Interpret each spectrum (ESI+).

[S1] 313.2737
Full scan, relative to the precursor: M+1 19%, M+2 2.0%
**Abundant (above 50% of base peak)** 313.274 [C19H37O3+ (precursor)]
**Less abundant (15-50%)** 57.071 [C4H9+] 71.086 [C5H11+]
**Low abundance (below 15%)** 57.034 [C3H5O+] 81.070 [C6H9+] 83.086 [C6H11+] 85.102 [C6H13+] 95.086 [C7H11+] 97.102 [C7H13+] 109.101 [C8H13+]
Annotation: Ion formula C19H37O3+; adduct and structure open. Class: Glycerolipids. Estimated probability 1.00. Observed at 3.6 min.

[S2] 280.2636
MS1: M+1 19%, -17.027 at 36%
**Abundant (above 50% of base peak)** 245.226 [C18H29+ (loss of H2O + NH3)] 263.237 [C18H31O+ (loss of NH3)] 280.263 [C18H34NO+ (precursor)]
**Less abundant (15-50%)** 69.070 [C5H9+] 81.070 [C6H9+] 83.086 [C6H11+] 95.086 [C7H11+] 97.101 [C7H13+] 109.101 [C8H13+] 123.117 [C9H15+]
Annotation: Ion formula C18H34NO+; adduct and structure open. Estimated probability 1.00. Observed at 3.6 min.

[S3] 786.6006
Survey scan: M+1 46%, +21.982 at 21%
**Abundant (above 50% of base peak)** 184.073 [C5H15NO4P+]
**Less abundant (15-50%)** 60.981 473.372
**Low abundance (below 15%)** 64.086 86.097 [C5H12N+] 104.107 [C5H14NO+] 238.965 345.815 471.360 [C27H52O4P+] 489.367
Annotation: [M+H]+ of PC 36:2, C44H84NO8P (rule-based lipid annotation). Only the total of carbons and double bonds is known. Observed at 3.6 min.

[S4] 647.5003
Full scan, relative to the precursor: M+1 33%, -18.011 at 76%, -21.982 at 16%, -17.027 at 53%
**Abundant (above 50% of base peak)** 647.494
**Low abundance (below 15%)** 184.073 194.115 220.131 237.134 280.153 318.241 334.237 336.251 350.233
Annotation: Unassigned. Observed at 3.6 min.

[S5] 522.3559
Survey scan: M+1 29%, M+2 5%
**Abundant (above 50% of base peak)** 104.107 [C5H14NO+] 184.073 [C5H15NO4P+]
**Less abundant (15-50%)** 522.357 [C26H53NO7P+ (precursor)]
**Low abundance (below 15%)** 60.082 86.097 [C5H12N+] 125.000 215.157 258.110 339.289 504.347 [C26H51NO6P+ (loss of H2O)]
Annotation: Level 3: LPC 18:1 | C26H52NO7P | [M+H]+. The chain is known only by its carbons and double bonds. Observed at 3.6 min.

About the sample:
Organism: Mus musculus
Mass spectrometer: Thermo Q Exactive HF-X Orbitrap
Run details: extract: water/methanol/MTBE liquid-liquid partition; genotype: wild type; strain: C57BL/6J; material: liver; method: reversed phase C18 lipidomics, positive/negative switching; experimental factor(s): p53 +/+
Title: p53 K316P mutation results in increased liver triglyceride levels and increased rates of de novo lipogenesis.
